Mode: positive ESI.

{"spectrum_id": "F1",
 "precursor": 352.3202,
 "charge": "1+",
 "peak_list": [[111.0438, 64, "C6H7O2+"], [128.1429, 3], [130.1587, 5, "C8H20N+"], [240.2679, 39, "C16H34N+"], [242.2836, 100, "C16H36N+"], [352.3203, 10, "precursor"]]}
-> The ion is C22H42NO2+. (p = 1.00). tR 6.5 min.

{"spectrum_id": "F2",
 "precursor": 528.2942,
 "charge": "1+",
 "peak_list": [[83.0491, 12, "C5H7O+"], [113.0594, 96, "C6H9O2+"], [127.0751, 100, "C7H11O2+"], [135.0801, 4, "C9H11O+"], [247.1323, 4, "C15H19O3+"], [261.1478, 6, "C16H21O3+"], [263.0461, 5], [291.1583, 5, "C17H23O4+"], [319.1086, 7], [375.1712, 17], [431.2335, 7]]}
-> Ion C30H42NO7+, likely [M+NH4]+ of C30H38O7; structure open. Likely class: Benzene and substituted derivatives. (p = 0.99). tR 6.1 min.

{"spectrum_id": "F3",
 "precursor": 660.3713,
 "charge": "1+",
 "peak_list": [[83.0490, 16, "C5H7O+"], [113.0593, 100, "C6H9O2+"], [127.0749, 86, "C7H11O2+"], [135.0799, 5, "C9H11O+"], [161.0956, 6, "C11H13O+"], [291.1578, 12, "C17H23O4+"], [305.1733, 6, "C18H25O4+"], [335.1841, 6, "C19H27O5+"], [349.2000, 4, "C20H29O5+"]]}
-> Ion C36H54NO10+, likely [M+NH4]+ of C36H50O10; structure open. Likely class: Benzene and substituted derivatives. (p = 0.97). tR 5.9 min.

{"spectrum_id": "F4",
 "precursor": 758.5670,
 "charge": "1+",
 "peak_list": [[86.0963, 10, "C5H12N+"], [124.9995, 5, "C2H6O4P+"], [184.0728, 100, "C5H15NO4P+"], [283.2621, 17, "C18H35O2+"]]}
-> Level 3: PC 34:2 | C42H80NO8P | [M+H]+. Only the total of carbons and double bonds is known. tR 6.5 min.

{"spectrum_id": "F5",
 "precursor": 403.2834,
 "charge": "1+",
 "peak_list": [[113.0594, 15, "C6H9O2+"], [129.0178, 1, "C5H5O4+"], [176.0464, 2], [177.0542, 4, "C10H9O3+"], [189.0541, 5, "C11H9O3+"], [191.0703, 1], [359.2574, 33, "C23H35O3+ loss of C2H4O"], [385.2720, 3, "C25H37O3+ loss of H2O"], [403.2829, 100, "precursor"]]}
-> Tentative composition C25H39O4+. (p = 0.84). tR 6.2 min.

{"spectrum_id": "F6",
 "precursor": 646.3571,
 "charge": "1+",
 "peak_list": [[113.0594, 100, "C6H9O2+"], [119.0488, 18], [161.0957, 31, "C11H13O+"], [205.1218, 6, "C13H17O2+"], [291.1580, 6, "C17H23O4+"], [335.1841, 3, "C19H27O5+"]]}
-> Level 3: C35H48O10 | [M+NH4]+ | C=C(C)C(=O)OCCOCCOCCOc1ccc(C(C)(C)c2ccc(OCCOCCOCCOC(=O)C(=C)C)cc2)cc1 or isomer. tR 6.1 min.

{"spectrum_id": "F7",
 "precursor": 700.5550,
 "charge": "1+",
 "peak_list": [[85.1011, 17, "C6H13+"], [87.0439, 11, "C4H7O2+"], [89.0596, 100, "C4H9O2+"], [97.1008, 10, "C7H13+"], [99.1165, 3], [113.0594, 9, "C6H9O2+"], [117.0907, 11, "C6H13O2+"], [131.0696, 3], [133.0856, 62, "C6H13O3+"], [177.1118, 21, "C8H17O4+"], [683.5294, 3]]}
-> Ion C36H78NO11+, likely [M+NH4]+ of C36H74O11; structure open. (p = 0.96). tR 6.9 min.
Ranked candidates for C36H74O11 [M+NH4]+: CCCCCCCCCCCCCCCCOCCOCCOCCOCCOCCOCCOCCOCCOCCOCCO 50%; not listed 50%

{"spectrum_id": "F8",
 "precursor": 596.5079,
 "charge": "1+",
 "peak_list": [[83.0854, 6, "C6H11+"], [85.1011, 14, "C6H13+"], [89.0596, 100], [97.1009, 12, "C7H13+"], [109.1010, 5, "C8H13+"], [111.1167, 4], [133.0856, 64], [177.1114, 24], [281.2950, 3], [282.2775, 22, "C18H36NO+"], [295.2717, 6], [296.2581, 12, "C18H34NO2+"], [299.3035, 4], [327.2014, 9, "C14H31O8+"], [551.5146, 17], [579.4788, 17]]}
-> The ion is C32H70NO8+. Likely class: Organooxygen compounds. (p = 1.00). tR 7.4 min.

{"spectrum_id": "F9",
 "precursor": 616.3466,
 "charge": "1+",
 "peak_list": [[83.0491, 17, "C5H7O+"], [113.0594, 82, "C6H9O2+"], [127.0750, 100, "C7H11O2+"], [135.0801, 5, "C9H11O+"], [161.0958, 4, "C11H13O+"], [291.1581, 16, "C17H23O4+"], [305.1737, 7, "C18H25O4+"], [335.1845, 3], [349.2004, 4]]}
-> Ion C34H50NO9+, likely [M+NH4]+ of C34H46O9; structure open. Likely class: Benzene and substituted derivatives. (p = 0.97). tR 6.0 min.

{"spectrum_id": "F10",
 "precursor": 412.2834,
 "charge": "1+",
 "peak_list": [[91.0541, 5, "C7H7+"], [178.0857, 25, "C10H12NO2+"], [206.1170, 100, "C12H16NO2+"], [320.2571, 6, "C20H34NO2+ loss of C6H4O"], [356.2213, 9, "C22H30NO3+ loss of C4H8"], [412.2819, 62, "precursor"]]}
-> Ion C26H38NO3+, likely [M+H]+ of C26H37NO3; structure open. Likely class: Benzene and substituted derivatives. (p = 0.98). tR 6.6 min.

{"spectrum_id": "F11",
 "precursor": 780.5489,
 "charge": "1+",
 "peak_list": [[81.0698, 9, "C6H9+"], [83.0853, 3], [86.0963, 39, "C5H12N+"], [95.0853, 9, "C7H11+"], [109.1009, 5, "C8H13+"], [146.9813, 100, "C2H5NaO4P+"], [575.5020, 14, "C37H67O4+"], [597.4836, 59], [721.4755, 35, "C39H71NaO8P+ loss of C3H9N"], [780.5494, 34, "precursor"]]}
-> Ion C42H80NNaO8P+, likely [M+Na]+ of C42H80NO8P; structure open. (p = 0.98). tR 6.7 min.

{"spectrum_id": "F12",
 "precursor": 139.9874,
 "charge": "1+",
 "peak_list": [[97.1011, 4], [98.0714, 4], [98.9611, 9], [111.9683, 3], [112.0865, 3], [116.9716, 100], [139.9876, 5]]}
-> No confident match or formula. tR 7.3 min.

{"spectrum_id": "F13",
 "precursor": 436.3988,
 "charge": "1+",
 "peak_list": [[81.0701, 11, "C6H9+"], [83.0855, 18, "C6H11+"], [85.1011, 70, "C6H13+"], [87.0803, 15, "C5H11O+"], [89.0596, 59], [95.0856, 10, "C7H11+"], [97.1009, 23, "C7H13+"], [99.1167, 12, "C7H15+"], [101.0595, 3], [103.0751, 100, "C5H11O2+"], [107.0701, 3], [109.1012, 8, "C8H13+"], [111.1165, 21, "C8H15+"], [113.1322, 7, "C8H17+"], [117.0907, 9, "C6H13O2+"], [125.1322, 11, "C9H17+"], [127.1479, 7, "C9H19+"], [133.0855, 38], [161.1172, 9, "C8H17O3+"], [181.1950, 16, "C13H25+"], [183.2102, 13, "C13H27+"], [195.1219, 15, "C8H19O5+"], [237.1694, 7, "C11H25O5+"], [285.2774, 23], [343.3203, 7, "C21H43O3+ loss of C3H11NO2"], [391.3025, 13], [401.3412, 6], [419.3719, 41, "C24H51O5+ loss of NH3"]]}
-> Ion C24H54NO5+, likely [M+NH4]+ of C24H50O5; structure open. Likely class: Organooxygen compounds. (p = 0.96). tR 7.0 min.

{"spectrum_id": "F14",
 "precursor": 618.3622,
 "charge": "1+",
 "peak_list": [[113.0594, 76, "C6H9O2+"], [129.0906, 100, "C7H13O2+"], [135.0800, 6, "C9H11O+"], [161.0956, 4], [291.1580, 15, "C17H23O4+"], [307.1892, 21, "C18H27O4+"], [335.1842, 6, "C19H27O5+"], [351.2157, 5, "C20H31O5+"]]}
-> Ion C34H52NO9+, likely [M+NH4]+ of C34H48O9; structure open. Likely class: Benzene and substituted derivatives. (p = 0.97). tR 6.2 min.

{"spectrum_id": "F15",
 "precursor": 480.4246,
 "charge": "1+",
 "peak_list": [[81.0698, 3], [83.0854, 8, "C6H11+"], [85.1011, 31, "C6H13+"], [87.0439, 14, "C4H7O2+"], [89.0595, 100], [91.0541, 5, "C7H7+"], [95.0854, 4, "C7H11+"], [97.1009, 7, "C7H13+"], [99.1165, 4, "C7H15+"], [107.0698, 3], [109.1010, 4, "C8H13+"], [111.1167, 6, "C8H15+"], [113.1324, 4, "C8H17+"], [131.1063, 12, "C7H15O2+"], [133.0853, 4], [147.1011, 17, "C7H15O3+"], [149.1171, 7, "C7H17O3+"], [177.1117, 4], [183.2106, 5, "C13H27+"], [271.2615, 6], [329.3038, 9], [388.1801, 5], [439.3158, 3], [447.3463, 4], [463.3979, 7, "C26H55O6+ loss of NH3"]]}
-> Ion C26H58NO6+, likely [M+NH4]+ of C26H54O6; structure open. Likely class: Organooxygen compounds. (p = 0.93). tR 6.9 min.
Ranked candidates for C26H54O6 [M+NH4]+: CCCCCCCCCCCCCOCC(C)OCC(C)OCC(C)OCCOCCO 44%; not listed 56%

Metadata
Species: Homo sapiens
Instrument: Q Exactive
Study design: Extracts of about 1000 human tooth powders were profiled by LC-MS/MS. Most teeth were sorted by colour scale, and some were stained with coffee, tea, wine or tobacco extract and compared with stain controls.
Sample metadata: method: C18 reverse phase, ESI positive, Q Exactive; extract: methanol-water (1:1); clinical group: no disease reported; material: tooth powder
Title: phase2 1000 teeth
